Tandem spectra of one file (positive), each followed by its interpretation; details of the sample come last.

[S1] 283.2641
strong (>30%): 69.0702 [C5H9+] 79.0545 [C6H7+] 81.0699 [C6H9+] 83.0855 [C6H11+] 95.0860 [C7H11+] 97.0649 [C6H9O+] 97.1024 [C7H13+] 109.1019 [C8H13+]
medium (5-30%): 67.0550 [C5H7+] 70.0726 71.0492 [C4H7O+] 71.0863 [C5H11+] 72.0454 83.0484 [C5H7O+] 84.0888 85.0632 85.1028 86.0610 91.0551 [C7H7+] 93.0700 [C7H9+] 96.0925 100.0768 107.0859 [C8H11+] 114.0918 115.9644 119.0864 [C9H11+] 121.1020 [C9H13+] 123.1188 125.0957 [C8H13O+] 135.1177 [C10H15+] 136.1203 149.1333 [C11H17+] 255.1297
weak (<5%): 92.0576 150.1354 153.1300
ID: Ion formula C18H35O2+; adduct and structure open. RT = 9.5 min

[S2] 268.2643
strong (>30%): 69.0700 [C5H9+] 81.0701 [C6H9+] 83.0858 [C6H11+] 95.0860 [C7H11+] 97.1024 [C7H13+]
medium (5-30%): 67.0546 [C5H7+] 71.0858 [C5H11+] 72.0446 [C3H6NO+] 72.0809 [C4H10N+] 79.0543 [C6H7+] 83.0499 [C5H7O+] 85.1024 [C6H13+] 86.0598 [C4H8NO+] 86.0957 [C5H12N+] 88.0749 91.0546 [C7H7+] 93.0707 [C7H9+] 97.0665 98.0690 100.0759 [C5H10NO+] 100.1117 [C6H14N+] 107.0864 [C8H11+] 108.0887 110.0919 111.0809 [C7H11O+] 111.1164 [C8H15+] 112.0835 114.0924 [C6H12NO+] 114.1297 121.1012 [C9H13+] 125.0949 128.1077 [C7H14NO+] 135.1167 [C10H15+] 136.1202 149.1324 226.2523 [C15H32N+]
ID: Ion formula C17H34NO+; adduct and structure open. RT = 10.0 min

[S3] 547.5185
strong (>30%): 123.1171 [C9H15+] 474.4295 [C31H56NO2+] 547.5182 [precursor]
medium (5-30%): 81.0690 124.1213 408.3830 [C26H50NO2+] 472.4128 475.4332 545.4034 545.5013
weak (<5%): 67.0537 71.0839 95.0857 97.1009 101.0578 119.0782 120.0906 125.1237 168.1024 184.0751 264.1966 318.2430 362.3103 404.3520 407.3682 409.3847 410.3951 473.4219 476.4345 530.4883
ID: Likely formula C35H66N2O2 ([M+H]+, ion C35H67N2O2+). RT = 10.3 min.
Possible structures for C35H66N2O2 [M+H]+ (probability): 0.18 CCCCCCCCCCCCCCCCCCCCCCC1CC(=O)N(C2CC(C)(C)NC(C)(C)C2)C1=O (in silico); 0.05 CCCCCCCCCCCCCCCCC(C)C(C)CC1C(=O)N(C2CC(C)(C)NC(C)(C)C2)C(=O)C1C; 0.04 CCCCCCCCCCCCCCCCCCC(C)CC1C(=O)N(C2CC(C)(C)NC(C)(C)C2)C(=O)C1C; 0.73 something else

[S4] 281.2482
strong (>30%): 67.0543 [C5H7+] 69.0701 [C5H9+] 71.0855 [C5H11+] 81.0705 [C6H9+] 83.0858 [C6H11+] 95.0860 [C7H11+] 107.0863 [C8H11+]
medium (5-30%): 71.0490 [C4H7O+] 72.0452 79.0550 [C6H7+] 80.0621 83.0489 [C5H7O+] 84.0889 85.1007 [C6H13+] 91.0544 [C7H7+] 93.0714 97.0651 [C6H9O+] 97.1016 [C7H13+] 99.0803 [C6H11O+] 105.0695 [C8H9+] 109.1011 [C8H13+] 110.1049 111.0802 [C7H11O+] 114.0904 119.0867 [C9H11+] 121.0265 121.1018 [C9H13+] 123.1179 [C9H15+] 125.0961 [C8H13O+] 135.1166 [C10H15+] 139.1132 [C9H15O+] 149.0232 149.1337 [C11H17+] 153.1284 [C10H17O+] 163.1493 [C12H19+] 177.1631
ID: Ion formula C18H33O2+; adduct and structure open. Another ion of the same compound would help confirm this. RT = 9.4 min

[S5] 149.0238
strong (>30%): 64.9280 65.0387 [C5H5+]
medium (5-30%): 57.9331 66.0313 68.0473 74.0591 77.0313 80.9318 83.0736 88.0744 89.0490 90.9739 91.0544 92.0568 93.0331 [C6H5O+] 102.0318 102.9703 105.0324 108.0532 115.0240 121.0410 125.0792
weak (<5%): 61.9282 63.9288 65.0761 80.0505 83.0873 88.9539 93.0204 118.0664 121.0261 133.9606
ID: Ion formula C8H5O3+; adduct and structure open. RT = 9.1 min

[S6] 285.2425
strong (>30%): 67.0543 [C5H7+] 69.0698 [C5H9+] 71.0861 [C5H11+] 79.0542 [C6H7+] 81.0704 [C6H9+] 85.1009 [C6H13+] 93.0704 [C7H9+] 95.0861 [C7H11+] 97.1013 [C7H13+]
medium (5-30%): 57.0714 65.0384 [C5H5+] 68.0588 72.0882 80.0581 83.0487 [C5H7O+] 83.0846 86.0599 88.0770 91.0590 96.0911 97.0657 [C6H9O+] 98.1028 100.0768 102.0936 103.0765 [C5H11O2+] 107.0869 [C8H11+] 109.1023 [C8H13+] 111.0817 [C7H11O+] 111.0984 111.1174 [C8H15+] 116.1057 123.1187 128.1112 129.0520 251.1608 256.1328
ID: Ion formula C17H33O3+; adduct and structure open. RT = 9.6 min

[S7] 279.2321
strong (>30%): 67.0544 [C5H7+] 69.0698 [C5H9+] 81.0701 [C6H9+] 95.0859 [C7H11+] 109.1018 [C8H13+]
medium (5-30%): 68.0575 79.0544 [C6H7+] 82.0735 83.0857 [C6H11+] 91.0543 [C7H7+] 93.0703 [C7H9+] 96.0892 97.0651 [C6H9O+] 97.1015 [C7H13+] 107.0862 [C8H11+] 121.1016 [C9H13+] 123.1171 [C9H15+] 133.1023 [C10H13+] 135.1175 [C10H15+]
weak (<5%): 65.0382 [C5H5+] 71.0496 71.0854 [C5H11+] 72.0808 83.0490 85.0644 86.0609 100.0752 105.0714 110.1049 111.0809 119.0856 [C9H11+] 131.0845 137.1317 147.1173 149.0221 149.1339
ID: Ion formula C18H31O2+; adduct and structure open. RT = 9.9 min

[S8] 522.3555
strong (>30%): 104.1074 [C5H14NO+] 184.0735 [C5H15NO4P+]
medium (5-30%): 86.0961 [C5H12N+] 522.3553 [precursor]
weak (<5%): 105.1120 125.0000 166.0631 185.0767 186.0798 244.0904 253.2287 258.1103 265.2545 339.2890 340.2889 504.3426 505.3466
ID: Fragments are those of a lysophosphatidylcholine. Mass fits LPC 18:1, C26H52NO7P, as [M+H]+. RT = 8.7 min

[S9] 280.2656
strong (>30%): 67.0548 [C5H7+] 69.0701 [C5H9+] 81.0697 [C6H9+] 83.0853 [C6H11+] 93.0701 [C7H9+] 95.0858 [C7H11+] 97.1024 [C7H13+]
medium (5-30%): 71.0485 [C4H7O+] 71.0853 [C5H11+] 79.0543 [C6H7+] 83.0504 [C5H7O+] 85.1009 [C6H13+] 91.0551 [C7H7+] 97.0659 [C6H9O+] 105.0705 [C8H9+] 107.0861 [C8H11+] 109.1011 [C8H13+] 111.0809 [C7H11O+] 111.1172 [C8H15+] 119.0845 121.1013 [C9H13+] 123.1183 [C9H15+] 125.0962 [C8H13O+] 133.1021 [C10H13+] 135.1169 [C10H15+] 149.0238 149.1326 [C11H17+] 163.1485 [C12H19+]
weak (<5%): 68.0575 70.0725 72.0806 [C4H10N+] 77.0384 [C6H5+] 85.0644 [C5H9O+] 86.0609 [C4H8NO+] 122.1047 177.1660
ID: Ion formula C18H34NO+; adduct and structure open. RT = 9.4 min

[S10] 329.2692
strong (>30%): 67.0536 [C5H7+] 69.0702 [C5H9+] 79.0548 [C6H7+] 81.0705 [C6H9+] 83.0862 [C6H11+] 93.0705 [C7H9+] 95.0863 [C7H11+] 97.0652 [C6H9O+] 97.1013 [C7H13+] 107.0866 [C8H11+] 121.1019 [C9H13+] 135.1163 [C10H15+] 237.2213 [C16H29O+]
medium (5-30%): 70.0730 71.0860 [C5H11+] 84.0876 91.0547 [C7H7+] 108.0910 109.1026 [C8H13+] 111.0817 [C7H11O+] 111.1174 [C8H15+] 119.0847 122.1049 123.1174 [C9H15+] 125.0968 [C8H13O+] 125.1332 [C9H17+] 137.1338 [C10H17+] 149.1322 [C11H17+] 163.1493 [C12H19+] 181.1591 [C12H21O+] 200.8552 219.2094 220.2148 238.2275 240.2655 312.1964
ID: [M+H]+ of MG 16:1, C19H36O4. RT = 9.8 min

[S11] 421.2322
strong (>30%): 146.9820 [C2H5NaO4P+] 221.0555 [C6H15NaO5P+] 321.1443 [C12H27NaO6P+] 421.2326 [precursor]
medium (5-30%): 141.0886 [C6H14NaO2+] 203.0439 [C6H13NaO4P+] 222.0582 322.1464
weak (<5%): 71.0856 71.9458 97.1034 109.1027 112.0266 114.0891 120.9678 126.0707 135.0020 137.0593 147.9838 149.0298 156.0015 164.9930 173.0585 175.9798 204.0481 209.9049 222.9913 226.8932 240.8875 241.1744 265.1024 277.1161 283.1815 319.1993 365.1355 419.2332
ID: Likely formula C18H39O7P ([M+Na]+, ion C18H39NaO7P+). Likely class: Organic phosphoric acids and derivatives. RT = 8.9 min.
Possible structures for C18H39O7P [M+Na]+ (probability): 0.17 Tri(butoxyethyl)phosphate, CCCCOCCOP(=O)(OCCOCCCC)OCCOCCCC; 0.83 something else

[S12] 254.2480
strong (>30%): 69.0704 [C5H9+] 79.0541 [C6H7+] 81.0698 [C6H9+] 83.0858 [C6H11+] 93.0716
medium (5-30%): 67.0557 70.0731 71.0856 [C5H11+] 72.0453 [C3H6NO+] 72.0803 [C4H10N+] 83.0504 [C5H7O+] 84.0890 85.0999 86.0610 [C4H8NO+] 86.0967 [C5H12N+] 88.0750 [C4H10NO+] 91.0555 [C7H7+] 92.0569 95.0854 [C7H11+] 97.0647 [C6H9O+] 97.1022 [C7H13+] 99.0450 100.0758 [C5H10NO+] 102.0916 [C5H12NO+] 107.0805 109.1013 [C8H13+] 111.0806 [C7H11O+] 115.9654 117.9600 121.1013 [C9H13+] 125.0977 128.1495 131.0078 139.1304 143.0876 165.0702
ID: Ion formula C16H32NO+; adduct and structure open. RT = 9.5 min

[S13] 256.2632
strong (>30%): 69.0700 [C5H9+] 74.0604 [C3H8NO+] 83.0859 [C6H11+] 88.0758 [C4H10NO+] 102.0917 [C5H12NO+] 256.2633 [precursor]
medium (5-30%): 67.0539 [C5H7+] 70.0725 71.0487 [C4H7O+] 71.0857 [C5H11+] 79.0539 [C6H7+] 81.0699 [C6H9+] 83.0494 [C5H7O+] 85.1012 [C6H13+] 86.0602 [C4H8NO+] 91.0548 93.0709 [C7H9+] 95.0857 [C7H11+] 97.0655 [C6H9O+] 97.1011 [C7H13+] 100.0754 [C5H10NO+] 107.0856 [C8H11+] 109.1014 [C8H13+] 114.0904 116.1074 [C6H14NO+] 121.1004 130.1225 [C7H16NO+]
weak (<5%): 72.0452 85.0644 [C5H9O+] 86.0948 89.0796 98.1038 111.0805 135.1169 [C10H15+] 144.1380 [C8H18NO+] 186.1857
ID: Ion formula C16H34NO+; adduct and structure open. RT = 10.3 min

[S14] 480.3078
strong (>30%): 339.2884 [C21H39O3+]
medium (5-30%): 83.0859 [C6H11+] 95.0861 [C7H11+] 121.1009 [C9H13+] 155.0090 308.2952 [C20H38NO+] 309.2969 340.2947
weak (<5%): 62.0614 [C2H8NO+] 69.0700 81.0710 84.0855 97.0996 116.0304 135.0042 140.0728 142.0235 145.0137 173.0530 183.1744 183.9432 189.0558 216.0627 239.1302 247.2405 248.2444 257.1445 259.0219 267.0252 276.1501 290.0662 306.0847 313.2733 325.1837 339.3913 357.1410
ID: LPE 18:1, C23H46NO7P, [M+H]+; lysophosphatidylethanolamine by its class-specific fragments. RT = 8.6 min

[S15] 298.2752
strong (>30%): 67.0548 [C5H7+] 69.0703 [C5H9+] 71.0842 79.0552 [C6H7+] 81.0695 [C6H9+] 83.0868 [C6H11+] 85.0644 [C5H9O+] 86.0584 95.0854 [C7H11+] 97.0655 [C6H9O+] 97.1029 107.0859 [C8H11+] 109.1014 [C8H13+] 111.0831 121.1010 [C9H13+] 133.1024 [C10H13+]
medium (5-30%): 71.9609 83.0500 [C5H7O+] 91.0543 [C7H7+] 93.0693 [C7H9+] 105.0712 [C8H9+] 119.0866 [C9H11+] 123.1188 135.1160 140.0653 142.1234 [C8H16NO+] 147.1184 [C11H15+] 156.0041 157.0595 173.1182 173.1350 174.8968 182.8618 186.9776 210.9618 273.2160
ID: Level 3: related to FA 18:2, with +H3N (+17.0265 Da). Ion formula C18H36NO2+. The scaffold is a hypothesis. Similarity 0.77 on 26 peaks. RT = 9.0 min

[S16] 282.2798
strong (>30%): 69.0698 [C5H9+] 79.0550 [C6H7+] 81.0699 [C6H9+] 83.0858 [C6H11+] 93.0699 [C7H9+] 95.0854 [C7H11+] 107.0860 [C8H11+] 121.1020 [C9H13+]
medium (5-30%): 67.0551 [C5H7+] 70.0643 [C4H8N+] 71.0860 [C5H11+] 80.0579 80.9480 84.0879 85.1009 [C6H13+] 86.0622 86.0985 91.0549 [C7H7+] 96.0886 97.0652 [C6H9O+] 97.1014 [C7H13+] 100.0749 105.0693 [C8H9+] 108.0903 109.1024 [C8H13+] 111.0808 [C7H11O+] 111.1171 [C8H15+] 116.9705 123.1160 135.1177 [C10H15+] 147.1157 149.0232 149.1312 150.0274 156.8914 165.0241
ID: Ion formula C18H36NO+; adduct and structure open. Likely class: Fatty Acyls. RT = 9.5 min

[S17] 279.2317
strong (>30%): 67.0545 [C5H7+] 69.0701 [C5H9+] 71.0853 [C5H11+] 79.0542 [C6H7+] 81.0702 [C6H9+] 83.0859 [C6H11+] 91.0548 [C7H7+] 93.0701 [C7H9+] 95.0857 [C7H11+] 97.0646 [C6H9O+] 109.1023 [C8H13+] 147.1168 [C11H15+]
medium (5-30%): 70.0735 72.0464 77.0382 [C6H5+] 80.9466 82.0731 83.0489 [C5H7O+] 85.0643 [C5H9O+] 86.0604 87.0438 [C4H7O2+] 97.1016 [C7H13+] 98.1038 99.0818 [C6H11O+] 100.0775 105.0699 [C8H9+] 107.0850 [C8H11+] 114.0921 119.0864 [C9H11+] 121.1010 [C9H13+] 123.1183 [C9H15+] 131.0880 135.1170 [C10H15+] 145.1010 [C11H13+] 149.0229 153.1265
ID: Ion formula C18H31O2+; adduct and structure open. RT = 9.1 min

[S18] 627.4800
strong (>30%): 322.2261 325.2349 [C17H34NaO4+]
medium (5-30%): 217.1275 322.7281 323.2292 326.2381
weak (<5%): 285.2425 323.7293 324.2246 327.2408 328.2280 331.2314 331.7322 359.2108
ID: Ion formula C34H68NaO8+; adduct and structure open. Likely class: Glycerolipids. RT = 9.6 min

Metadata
Organism or sample type: Penicillium camemberti
Mass spectrometer: impact
Preparation in this study: Fungi grown alone on cheese curd agar; UPLC C18 gradient 10-100% acetonitrile over 12 min, held at 100% for 2 min; MS2 on qTOF (Bruker impact).
Study design: Cheese-rind fungi were grown alone as monocultures on cheese curd agar and profiled by MS2 metabolomics. The design compares the metabolite profiles of different fungal species and strains, with a methanol blank run alongside.
Sample metadata: medium: cheese curd agar; treatment: monoculture (no partner); strain: SAM3
Dataset: Fungi IKproject pooledbiologicalreplicates MS2
Repository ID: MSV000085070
